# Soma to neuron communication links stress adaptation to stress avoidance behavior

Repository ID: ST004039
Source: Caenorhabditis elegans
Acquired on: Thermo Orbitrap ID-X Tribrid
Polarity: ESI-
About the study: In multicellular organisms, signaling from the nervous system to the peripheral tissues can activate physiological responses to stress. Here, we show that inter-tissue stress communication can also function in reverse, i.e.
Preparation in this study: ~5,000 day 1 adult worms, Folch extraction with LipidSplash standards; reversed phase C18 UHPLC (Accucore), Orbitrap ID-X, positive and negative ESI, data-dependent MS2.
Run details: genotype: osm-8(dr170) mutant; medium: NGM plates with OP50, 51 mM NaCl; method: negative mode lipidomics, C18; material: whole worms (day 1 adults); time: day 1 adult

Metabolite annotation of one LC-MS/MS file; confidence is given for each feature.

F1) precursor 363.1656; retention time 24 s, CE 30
59.014 / 100 = C2H3O2- | 99.045 / 53 = C5H7O2- | 113.061 / 48 = C6H9O2- | 61.929 / 41 | 290.144 / 39 | 97.066 / 38 = C6H9O-
Call: Ion formula C16H27O9-; adduct and structure open. (p = 0.92)

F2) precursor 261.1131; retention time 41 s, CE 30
59.014 / 100 = C2H3O2- | 152.048 / 37 = C8H8O3-• | 61.988 / 24 | 87.008 / 17 = C3H3O3- (loss of C12H14O) | 73.029 / 13 = C3H5O2- (loss of C12H12O2)
Call: Ion formula C15H17O4-; adduct and structure open. (p = 0.97)

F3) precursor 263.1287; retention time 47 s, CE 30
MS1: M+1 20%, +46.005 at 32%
87.045 / 100 = C4H7O2- (loss of C11H12O2) | 59.014 / 81 = C2H3O2- | 193.124 / 71 = C12H17O2- (loss of C3H2O2) | 235.087 / 24 | 55.895 / 16 | 98.885 / 15 | 128.929 / 15
Call: Ion formula C15H19O4-; adduct and structure open. (p = 0.99)

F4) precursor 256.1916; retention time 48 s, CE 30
198.150 / 100 = C11H20NO2- (loss of C3H6O) | 59.014 / 46 = C2H3O2- (loss of C12H23NO) | 58.030 / 33 = C2H4NO- (loss of C12H22O2) | 140.108 / 31 = C8H14NO- (loss of C6H12O2) | 57.035 / 18 = C3H5O- (loss of C11H21NO2)
Call: Ion formula C14H26NO3-; adduct and structure open. (p = 0.91)

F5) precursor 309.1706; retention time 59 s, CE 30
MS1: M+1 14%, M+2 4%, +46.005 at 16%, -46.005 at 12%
99.009 / 100 = C4H3O3- | 209.155 / 71 = C13H21O2- (loss of C4H4O3) | 309.172 / 20 = C17H25O5- (precursor) | 59.014 / 19 = C2H3O2- | 265.180 / 14 = C16H25O3- (loss of CO2) | 291.092 / 8 | 247.172 / 8 | 151.105 / 6 | 140.817 / 6 | 117.885 / 6 | 220.149 / 5
Call: Ion formula probably C17H25O5-. (p = 0.54)

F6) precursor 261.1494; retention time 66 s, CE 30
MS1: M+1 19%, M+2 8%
152.048 / 100 = C8H8O3-• | 261.150 / 16 = C16H21O3- (precursor) | 59.014 / 14 = C2H3O2- | 87.009 / 7 = C3H3O3- (loss of C13H18) | 96.970 / 4 | 153.982 / 4 | 127.875 / 4
Call: Ion formula C16H21O3-; adduct and structure open. (p = 0.94)

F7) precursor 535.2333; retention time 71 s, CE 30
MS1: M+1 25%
121.029 / 100 = C7H5O2- | 113.061 / 7 = C6H9O2- | 59.014 / 6 = C2H3O2- | 61.989 / 5 | 99.046 / 4 | 87.009 / 4 | 515.902 / 3 | 189.836 / 3 | 97.066 / 3 | 74.020 / 3
Call: Ion C31H35O8-; neutral C31H36O8, RDBE 14; structure open.

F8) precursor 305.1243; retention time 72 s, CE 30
59.014 / 100 = C2H3O2- | 141.017 / 56 | 113.061 / 32 = C6H9O2- (loss of C7H12O6) | 209.143 / 15
Call: Ion formula C13H21O8-; adduct and structure open. Another ion of the same compound would help confirm this. (p = 0.95)

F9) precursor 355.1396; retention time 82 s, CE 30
121.029 / 100 = C7H5O2- | 59.014 / 26 = C2H3O2- | 92.959 / 12
Call: Ion formula C17H23O8-; adduct and structure open. (p = 0.96)

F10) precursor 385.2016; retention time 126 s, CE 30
385.202 / 100 = C23H29O5- (precursor) | 59.014 / 13 = C2H3O2- | 141.034 / 6 | 346.397 / 6 | 113.060 / 6 = C6H9O2- | 243.078 / 6 | 119.966 / 5
Call: Ion formula C23H29O5-; adduct and structure open. (p = 0.98).
Chance of each structure for C23H30O5 [M-H]-: Anecortave acetate, CC(=O)OCC(=O)C1(O)CCC2C3CCC4=CC(=O)CCC4(C)C3=CCC21C: 0.26; something else: 0.74

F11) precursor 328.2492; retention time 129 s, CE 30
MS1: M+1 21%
59.014 / 100 = C2H3O2-
Call: Ion formula C18H34NO4-; adduct and structure open. (p = 0.99)

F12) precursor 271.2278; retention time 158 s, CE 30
271.228 / 100 = C16H31O3- (precursor) | 225.222 / 7 = C15H29O- (loss of CH2O2) | 59.014 / 6 = C2H3O2- | 197.191 / 6 = C13H25O- (loss of C3H6O2) | 195.068 / 4
Call: Ion formula C16H31O3-; adduct and structure open. (p = 1.00)

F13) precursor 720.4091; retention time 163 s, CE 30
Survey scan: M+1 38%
109.066 / 100 = C7H9O- | 646.374 / 89 = C32H57NO10P- (loss of C3H6O2) | 267.235 / 68 | 171.066 / 42 = C8H11O4- | 492.312 / 39 | 153.057 / 30 = C8H9O3- | 521.718 / 27 | 567.912 / 26 | 336.686 / 26 | 247.281 / 25 | 541.315 / 23 | 291.838 / 23 | 101.133 / 22 = C7H17- | 101.125 / 21 | 275.922 / 20
Call: Ion formula C35H63NO12P-; adduct and structure open. (p = 0.95)

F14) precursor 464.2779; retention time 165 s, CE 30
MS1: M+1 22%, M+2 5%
267.233 / 100 = C17H31O2- (loss of C5H12NO5P) | 464.281 / 5 = C22H43NO7P- (precursor) | 61.988 / 3 | 214.050 / 2 | 196.038 / 2
Call: Lipid: LPE 17:1 (C22H44NO7P, [M-H]-).

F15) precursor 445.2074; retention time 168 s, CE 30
59.014 / 100 = C2H3O2- | 113.060 / 25 = C6H9O2- | 301.225 / 21 | 392.742 / 20 | 216.958 / 20 | 109.982 / 19
Call: Ion formula C21H33O10-; adduct and structure open. Another ion of the same compound would help confirm this. (p = 0.92)

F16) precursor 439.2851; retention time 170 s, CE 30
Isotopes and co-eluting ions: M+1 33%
439.285 / 100 = C28H39O4- (precursor) | 395.296 / 33 = C27H39O2- (loss of CO2) | 338.225 / 4 = C23H30O2-• | 382.215 / 4 = C24H30O4-• | 339.233 / 2 = C23H31O2- (loss of C5H8O2) | 421.099 / 1 | 396.298 / 1
Call: C28H39O4-; most likely C28H40O4 as [M-H]-. No structure assigned. (p = 0.89)

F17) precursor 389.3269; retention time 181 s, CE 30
59.014 / 100 = C2H3O2- | 87.009 / 9 = C3H3O3- | 57.034 / 6 = C3H5O- | 142.887 / 5 | 336.767 / 5 | 83.973 / 4 | 307.124 / 4
Call: Ion formula C22H45O5-; adduct and structure open. (p = 0.95)

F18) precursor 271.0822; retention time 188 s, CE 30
59.014 / 100 = C2H3O2- | 87.009 / 37 = C3H3O3- (loss of C9H12O4) | 78.900 / 24 | 127.990 / 23
Call: Ion formula C12H15O7-; adduct and structure open. (p = 0.94)

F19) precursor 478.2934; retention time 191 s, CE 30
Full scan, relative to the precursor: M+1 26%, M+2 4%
281.249 / 100 = C18H33O2- (loss of C5H12NO5P) | 478.294 / 5 = C23H45NO7P- (precursor) | 282.252 / 3 | 214.048 / 2
Call: Ion formula C23H45NO7P-; adduct and structure open. May be an in-source fragment. (p = 1.00)

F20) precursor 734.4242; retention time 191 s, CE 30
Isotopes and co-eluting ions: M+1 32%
109.066 / 100 = C7H9O- | 281.249 / 92 = C18H33O2- | 153.055 / 68 = C8H9O3- | 660.390 / 62 | 506.327 / 31 | 185.083 / 17 = C9H13O4- | 171.067 / 16 = C8H11O4- | 661.391 / 14 | 224.070 / 12 = C7H15NO5P- | 684.880 / 10 | 513.885 / 9 | 530.442 / 9 = C30H60NO6-
Call: Ion formula C36H65NO12P-; adduct and structure open. (p = 0.97)

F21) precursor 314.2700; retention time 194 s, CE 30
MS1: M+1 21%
314.271 / 100 = C18H36NO3- (precursor) | 70.030 / 94 = C3H4NO- | 225.222 / 41 = C15H29O- (loss of C3H7NO2) | 286.276 / 33 = C17H36NO2- (loss of CO) | 266.248 / 32 = C17H32NO- (loss of CH4O2) | 59.014 / 27 = C2H3O2- | 254.250 / 25 | 282.245 / 17 | 87.009 / 15 = C3H3O3- | 88.040 / 7 = C3H6NO2- | 122.027 / 6 | 109.862 / 6
Call: Ion formula C18H36NO3-; adduct and structure open. (p = 0.99)

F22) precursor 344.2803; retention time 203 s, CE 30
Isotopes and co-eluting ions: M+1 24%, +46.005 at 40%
59.014 / 100 = C2H3O2- | 87.009 / 22 = C3H3O3- | 121.142 / 18 | 79.045 / 18
Call: Ion formula C19H38NO4-; adduct and structure open. (p = 0.99)
